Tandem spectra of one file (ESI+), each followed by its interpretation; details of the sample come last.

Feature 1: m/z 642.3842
355.2115	60	C19H31O6+
311.1848	100	C17H27O5+
267.1588	50	C15H23O4+
249.1484	8	C15H21O3+
223.1329	13	C13H19O3+
205.1222	25	C13H17O2+
177.1121	11	C8H17O4+
161.0961	62	C11H13O+
135.0803	53	C9H11O+
133.0859	50	C6H13O3+
133.0648	12	C9H9O+
121.0647	12	C8H9O+
89.0597	81	C4H9O2+
87.0441	10	C4H7O2+
Best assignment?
C33H56NO11+; most likely C33H52O11 as [M+NH4]+. No structure assigned. Estimated probability 0.94. Retention time: 239 s.
Candidates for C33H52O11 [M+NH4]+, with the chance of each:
  0.19 CC(C)(c1ccc(OCCOCCOCCOCCO)cc1)c1ccc(OCCOCCOCCOCCOCCO)cc1 (in silico)
  0.81 something else

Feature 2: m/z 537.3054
311.1848	48	C17H27O5+
267.1588	100	C15H23O4+
223.1329	17	C13H19O3+
205.1223	7	C13H17O2+
177.1121	5	C8H17O4+
161.0961	23	C11H13O+
135.0803	49	C9H11O+
133.0859	37	C6H13O3+
133.0650	6	C9H9O+
121.0647	3
107.0492	3
89.0597	43	C4H9O2+
Which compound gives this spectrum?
C29H45O9+; most likely C29H44O9 as [M+H]+. No structure assigned. Likely class: Benzene and substituted derivatives. Estimated probability 0.97. Retention time: 235 s.
Candidates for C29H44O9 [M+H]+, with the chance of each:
  0.19 CC(C)(c1ccc(OCCOCCOCCO)cc1)c1ccc(OCCOCCOCCOCCO)cc1 (in silico)
  0.07 CC(C)(c1ccc(OCCOCCOCCO)cc1)c1ccc(OCCOCCOCCO)c(CCO)c1
  0.74 something else

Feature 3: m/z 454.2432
454.2436	8	C23H36NO8+ (precursor)
408.2016	12	C21H30NO7+ loss of C2H6O
275.1486	7	C13H23O6+
213.1121	16	C11H17O4+
192.1018	6	C11H14NO2+
169.0858	100	C9H13O3+
141.0909	52	C8H13O2+
134.0600	11	C8H8NO+
113.0596	6	C6H9O2+
97.1012	9	C7H13+
Identity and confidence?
Ion formula C23H36NO8+; adduct and structure open. Likely class: Benzene and substituted derivatives. Estimated probability 0.93. Retention time: 238 s.

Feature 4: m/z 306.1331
306.1336	54	C16H20NO5+ (precursor)
288.2331	13
288.1234	19	C16H18NO4+ loss of H2O
262.1071	13	C14H16NO4+ loss of C2H4O
246.1123	40	C14H16NO3+ loss of C2H4O2
244.0970	100	C14H14NO3+ loss of C2H6O2
219.1751	7
218.0809	33	C12H12NO3+ loss of C4H8O2
216.1012	28	C13H14NO2+ loss of C3H6O3
216.0650	27	C12H10NO3+ loss of C4H10O2
192.0484	22
188.0701	13	C11H10NO2+
158.0600	12	C10H8NO+
113.0596	74	C6H9O2+
Which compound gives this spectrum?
Ion formula C16H20NO5+; adduct and structure open. Estimated probability 0.96. Retention time: 215 s.

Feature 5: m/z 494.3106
268.1623	56
267.1588	45	C15H23O4+
224.1363	58
223.1329	66	C13H19O3+
180.1100	9
179.1066	15	C11H15O2+
162.0995	8
161.0961	13	C11H13O+
136.0838	44
135.0804	100	C9H11O+
134.0892	8
133.0859	30
107.0491	7	C7H7O+
89.0597	34
Identity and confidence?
C27H44NO7+; most likely C27H40O7 as [M+NH4]+. No structure assigned. Estimated probability 0.95. Retention time: 232 s.

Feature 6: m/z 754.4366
335.1848	22	C19H27O5+
291.1585	3
205.1222	8	C13H17O2+
161.0960	15	C11H13O+
135.0802	5	C9H11O+
133.0858	12	C6H13O3+
113.0596	100	C6H9O2+
89.0597	17	C4H9O2+
Identity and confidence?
C39H64NO13+; most likely C39H60O13 as [M+NH4]+. No structure assigned. Estimated probability 0.94. Retention time: 294 s.
Candidates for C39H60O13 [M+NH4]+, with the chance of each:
  0.17 C=C(C)C(=O)OCCOCCOCCOc1ccc(C(C)(C)c2ccc(OCCOCCOCCOCCOCCOCCOCCO)cc2)cc1 (in silico)
  0.83 something else

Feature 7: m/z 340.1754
340.1751	57	C17H26NO6+ (precursor)
294.1332	26	C15H20NO5+ loss of C2H6O
192.1018	30	C11H14NO2+
164.0706	4
161.0809	20	C7H13O4+
143.0703	3
117.0546	50	C5H9O3+
99.0440	100	C5H7O2+
What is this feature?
Ion formula C17H26NO6+; adduct and structure open. Estimated probability 0.99. Retention time: 208 s.

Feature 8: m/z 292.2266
292.2267	100	C18H30NO2+ (precursor)
274.2163	28	C18H28NO+ loss of H2O
246.2216	16	C17H28N+ loss of CH2O2
232.2058	2	C16H26N+ loss of C2H4O2
231.9622	3
202.1072	4
145.0496	2
143.0942	4
123.1169	4	C9H15+
113.0597	4	C6H9O2+
102.0911	2	C5H12NO+
101.0598	3	C5H9O2+
84.0811	2	C5H10N+
81.0701	3	C6H9+
Annotation?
Ion formula C18H30NO2+; adduct and structure open. Estimated probability 0.96. Retention time: 212 s.

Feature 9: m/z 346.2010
346.2013	41	C20H28NO4+ (precursor)
300.1590	6	C18H22NO3+ loss of C2H6O
178.0862	100	C10H12NO2+
166.0863	20	C9H12NO2+
150.0549	8	C8H8NO2+
146.0600	5	C9H8NO+
138.0550	7	C7H8NO2+
Which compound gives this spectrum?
Ion formula C20H28NO4+; adduct and structure open. Likely class: Benzene and substituted derivatives. Estimated probability 1.00. Retention time: 286 s.

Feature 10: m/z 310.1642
264.1227	66	C14H18NO4+ loss of C2H6O
248.1280	12	C14H18NO3+ loss of C2H6O2
202.0861	3
178.0862	5	C10H12NO2+
145.0859	12	C7H13O3+
127.0753	4	C7H11O2+
101.0597	100	C5H9O2+
83.0492	3
Which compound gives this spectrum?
Ion formula C16H24NO5+; adduct and structure open. Estimated probability 0.97. Retention time: 220 s.

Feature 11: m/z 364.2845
364.2848	100	C22H38NO3+ (precursor)
346.2742	41	C22H36NO2+ loss of H2O
328.2632	37	C22H34NO+ loss of 2 H2O
248.2008	20	C16H26NO+
236.2009	1
172.1148	3
136.0834	3
135.0804	3	C9H11O+
120.0891	2
119.0854	2	C9H11+
116.0526	2
Identity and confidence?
Ion formula C22H38NO3+; adduct and structure open. Estimated probability 0.99. Retention time: 276 s.

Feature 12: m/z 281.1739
281.1753	100	C16H25O4+ (precursor)
263.1667	17
235.1696	19	C15H23O2+ loss of CH2O2
217.1592	22	C15H21O+ loss of CH2O2 + H2O
193.1054	17
191.1794	24	C14H23+ loss of C2H2O4
179.1067	19	C11H15O2+
175.0947	14
154.0776	20	C12H10+•
135.1170	20	C10H15+
121.1011	41	C9H13+
115.0754	15	C6H11O2+
107.0856	15	C8H11+
93.0703	8	C7H9+
What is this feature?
Ion formula C16H25O4+; adduct and structure open. Estimated probability 0.98. Retention time: 219 s.

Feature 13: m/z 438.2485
265.1435	9	C15H21O4+
223.1329	24	C13H19O3+
221.1174	24	C13H17O3+
205.1223	3
203.1066	27	C13H15O2+
195.1014	25	C11H15O3+
179.1066	41	C11H15O2+
177.0910	100	C11H13O2+
161.0959	5	C11H13O+
159.0805	54	C11H11O+
151.0752	4
135.0804	62	C9H11O+
113.0597	4
87.0443	4
What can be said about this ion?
C23H36NO7+; most likely C23H32O7 as [M+NH4]+. No structure assigned. Estimated probability 0.99. Retention time: 214 s.

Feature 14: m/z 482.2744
315.1821	7
267.1589	8	C15H23O4+
239.1273	6	C13H19O4+
221.1173	53	C13H17O3+
203.1067	41	C13H15O2+
195.1017	6	C11H15O3+
177.0911	100	C11H13O2+
161.0961	9	C11H13O+
159.0806	39	C11H11O+
151.0754	50	C9H11O2+
135.0804	68	C9H11O+
133.0860	9	C6H13O3+
89.0597	13	C4H9O2+
87.0441	4	C4H7O2+
Best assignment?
C25H40NO8+; most likely C25H36O8 as [M+NH4]+. No structure assigned. Estimated probability 0.98. Retention time: 213 s.

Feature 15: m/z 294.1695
294.1693	91	C16H24NO4+ (precursor)
276.1591	9	C16H22NO3+ loss of H2O
206.1176	96	C12H16NO2+ loss of C4H8O2
206.0835	11
202.0852	4
194.1176	39	C11H16NO2+
180.1019	7	C10H14NO2+
176.0707	20	C10H10NO2+
118.0651	13	C8H8N+
111.0441	7	C6H7O2+
106.0651	100	C7H8N+
101.0597	64	C5H9O2+
94.0651	4
Identity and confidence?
Ion formula C16H24NO4+; adduct and structure open. Likely class: Organonitrogen compounds. Estimated probability 1.00. Retention time: 220 s.

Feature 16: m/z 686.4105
399.2376	29	C21H35O7+
355.2115	59	C19H31O6+
311.1848	90	C17H27O5+
267.1588	28	C15H23O4+
223.1330	15	C13H19O3+
205.1223	33	C13H17O2+
177.1125	16	C8H17O4+
161.0961	73	C11H13O+
135.0804	50	C9H11O+
133.0859	63	C6H13O3+
133.0649	14	C9H9O+
121.0647	18	C8H9O+
89.0597	100	C4H9O2+
87.0441	16	C4H7O2+
What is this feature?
C35H60NO12+; most likely C35H56O12 as [M+NH4]+. No structure assigned. Estimated probability 0.96. Retention time: 240 s.
Candidates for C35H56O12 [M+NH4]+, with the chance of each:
  0.18 CC(C)(c1ccc(OCCOCCOCCOCCOCCO)cc1)c1ccc(OCCOCCOCCOCCOCCO)cc1
  0.07 CC(C)(c1ccc(OCCOCCOCCOCCO)cc1)c1ccc(OCCOCCOCCOCCOCCOCCO)cc1 (in silico)
  0.75 something else

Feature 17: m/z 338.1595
338.1610	14	C17H24NO6+ (precursor)
264.1230	32	C14H18NO4+ loss of C3H6O2
246.1124	16	C14H16NO3+ loss of C3H8O3
212.0708	45
206.1177	36	C12H16NO2+
202.0863	19	C12H12NO2+
194.0813	100	C10H12NO3+
192.1016	12	C11H14NO2+
178.0864	53	C10H12NO2+
160.0759	19	C10H10NO+
145.0860	12	C7H13O3+
122.0600	22	C7H8NO+
118.0652	54	C8H8N+
99.0441	15	C5H7O2+
Annotation?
C17H24NO6+; most likely C17H23NO6 as [M+H]+. No structure assigned. Estimated probability 0.95. Retention time: 217 s.

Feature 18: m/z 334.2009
316.1544	3
288.1602	4
244.1341	17	C15H18NO2+ loss of C4H10O2
216.1024	3
135.0804	100	C9H11O+
113.0596	4
107.0490	4	C7H7O+
Annotation?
Ion formula C19H28NO4+; adduct and structure open. Estimated probability 1.00. Retention time: 228 s.

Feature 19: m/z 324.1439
324.1456	9	C16H22NO6+ (precursor)
306.1332	100	C16H20NO5+ loss of H2O
288.1229	6	C16H18NO4+ loss of 2 H2O
262.1072	15	C14H16NO4+ loss of C2H6O2
244.0969	81	C14H14NO3+ loss of C2H8O3
234.1126	4	C13H16NO3+ loss of C3H6O3
216.1017	26	C13H14NO2+
216.0661	23
192.1019	28	C11H14NO2+
188.0706	8	C11H10NO2+
164.0706	13	C9H10NO2+
144.0808	3
143.0730	5
115.0390	4	C5H7O3+
What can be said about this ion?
C16H22NO6+; most likely C16H21NO6 as [M+H]+. No structure assigned. Estimated probability 0.97. Retention time: 215 s.

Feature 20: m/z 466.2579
466.2576	100	C28H36NO5+ (precursor)
298.1798	24	C19H24NO2+
223.1330	5	C13H19O3+
209.1173	14	C12H17O3+
173.0961	25	C12H13O+
164.1071	18	C10H14NO+
146.0964	26	C10H12N+
144.0808	4
135.0804	34	C9H11O+
131.0731	3
120.0808	96	C8H10N+
118.0652	3
108.0808	4	C7H10N+
107.0492	3
What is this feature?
Tentative composition C28H36NO5+. Estimated probability 0.51. Retention time: 253 s.

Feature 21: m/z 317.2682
263.2368	64	C18H31O+ loss of 3 H2O
245.2263	85	C18H29+ loss of H8O4
161.1325	33	C12H17+
159.1016	32	C8H15O3+
147.1169	38	C11H15+
133.1011	43	C10H13+
121.1011	37	C9H13+
119.0855	31	C9H11+
111.1168	53	C8H15+
109.1012	56	C8H13+
97.1012	100	C7H13+
95.0856	98	C7H11+
83.0857	92	C6H11+
81.0701	76	C6H9+
What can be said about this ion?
C18H37O4+; most likely C18H36O4 as [M+H]+. No structure assigned. Likely class: Fatty Acyls. Estimated probability 0.99. Retention time: 290 s.

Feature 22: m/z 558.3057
558.3066	38	C31H44NO8+ (precursor)
289.1795	15	C18H25O3+
277.1432	26	C16H21O4+
261.1850	14	C17H25O2+
243.1750	10	C17H23O+
173.0962	46	C12H13O+
161.1324	8	C12H17+
147.1167	12	C11H15+
143.0703	96	C7H11O3+
141.0909	16	C8H13O2+
137.1322	7	C10H17+
135.0802	9	C9H11O+
135.0439	18	C8H7O2+
113.0597	100	C6H9O2+
Identity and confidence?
C31H44NO8+; most likely C31H40O8 as [M+NH4]+. No structure assigned. Likely class: Benzene and substituted derivatives. Estimated probability 0.92. Retention time: 314 s.
Candidates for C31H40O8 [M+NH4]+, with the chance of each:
  0.16 C=C(C)C(=O)OCC(O)COc1ccc(C(C)(C)c2ccc(OCC(COC(=O)C(=C)C)OCC)cc2)cc1 (in silico)
  0.07 C=C(C)C(=O)OCC(O)COc1c(C)cc(Cc2cc(C)c(OCC(O)COC(=O)C(=C)C)c(C)c2)cc1C
  0.77 something else

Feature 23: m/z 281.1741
281.1741	15	C16H25O4+ (precursor)
209.1535	32	C13H21O2+ loss of C3H4O2
151.1116	13	C10H15O+
147.0650	7	C6H11O4+
135.0803	100	C9H11O+
133.0647	14	C9H9O+
129.0545	9	C6H9O3+
123.1167	62	C9H15+
119.0854	8	C9H11+
113.0596	20	C6H9O2+
111.0440	9	C6H7O2+
107.0854	56	C8H11+
85.0284	11	C4H5O2+
83.0492	10	C5H7O+
Which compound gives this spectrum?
Ion formula C16H25O4+; adduct and structure open. Estimated probability 0.99. Retention time: 273 s.

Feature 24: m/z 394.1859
314.1379	3
304.1537	45	C17H22NO4+ loss of C3H6O3
209.1171	31	C12H17O3+
191.1065	24	C12H15O2+
173.0960	6	C12H13O+
161.0960	100	C11H13O+
159.0805	6	C11H11O+
151.0753	10	C9H11O2+
149.0597	15	C9H9O2+
131.0490	7	C9H7O+
119.0491	68	C8H7O+
91.0541	4
Identity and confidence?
Tentative composition C20H28NO7+. Estimated probability 0.87. Retention time: 206 s.

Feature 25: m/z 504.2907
255.1701	12	C13H23N2O3+
129.0545	16	C6H9O3+
113.0596	100	C6H9O2+
Annotation?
C23H42N3O9+; most likely C23H38N2O9 as [M+NH4]+. No structure assigned. Estimated probability 0.99. Retention time: 267 s.

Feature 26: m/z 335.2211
335.2210	11	C20H31O4+ (precursor)
167.1067	40	C10H15O2+
151.1117	4
149.0962	5	C10H13O+
139.1117	100	C9H15O+
123.1168	53	C9H15+
121.1012	19	C9H13+
111.1168	16	C8H15+
109.1012	18	C8H13+
95.0855	7	C7H11+
93.0699	4	C7H9+
81.0700	10	C6H9+
Identity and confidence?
Ion formula C20H31O4+; adduct and structure open. Estimated probability 0.99. Retention time: 312 s.

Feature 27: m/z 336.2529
336.2538	34	C20H34NO3+ (precursor)
168.1100	9
167.1067	9	C10H15O2+
140.1150	28
139.1117	34	C9H15O+
124.1201	36
123.1168	46	C9H15+
120.0808	100	C8H10N+
114.0631	28
113.0597	57	C6H9O2+
112.1200	6
111.1168	11	C8H15+
89.0598	8
81.0700	11	C6H9+
Annotation?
Ion formula C20H34NO3+; adduct and structure open. Estimated probability 0.99. Retention time: 307 s.

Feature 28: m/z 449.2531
267.1589	6	C15H23O4+
223.1329	36	C13H19O3+
179.1066	24	C11H15O2+
135.0804	100	C9H11O+
133.0858	5
107.0491	8	C7H7O+
89.0597	8
Best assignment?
C25H37O7+; most likely C25H36O7 as [M+H]+. No structure assigned. Likely class: Benzene and substituted derivatives. Estimated probability 0.98. Retention time: 231 s.
Candidates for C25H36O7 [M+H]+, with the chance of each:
  0.14 CC(C)(c1ccc(OCCOCCO)cc1)c1ccc(OCCOCCOCCO)cc1 (in silico)
  0.07 CC(C)(c1ccc(OCCOCCO)cc1)c1ccc(OCCOCCO)c(CCO)c1
  0.05 CC(C)(c1ccc(OCCO)cc1)c1ccc(OCCOCCOCCOCCO)cc1 (in silico)
  0.74 something else

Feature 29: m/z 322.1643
322.1651	13	C17H24NO5+ (precursor)
276.1227	53	C15H18NO4+ loss of C2H6O
192.1018	5	C11H14NO2+
143.0703	15	C7H11O3+
99.0440	100	C5H7O2+
81.0336	7	C5H5O+
What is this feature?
Tentative composition C17H24NO5+. Estimated probability 0.84. Retention time: 243 s.

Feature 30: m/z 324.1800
324.1803	15	C17H26NO5+ (precursor)
278.1383	31	C15H20NO4+ loss of C2H6O
262.1435	4	C15H20NO3+ loss of C2H6O2
145.0859	19	C7H13O3+
101.0597	100	C5H9O2+
Which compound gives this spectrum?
Ion formula C17H26NO5+; adduct and structure open. Estimated probability 0.99. Retention time: 242 s.

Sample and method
Organism: Homo sapiens
Instrument: Q Exactive
Extract: methanol-water (1:1)
Material: tooth powder
Clinical group: no disease reported
Method: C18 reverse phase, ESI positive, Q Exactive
Project: phase2 1000 teeth
Accession: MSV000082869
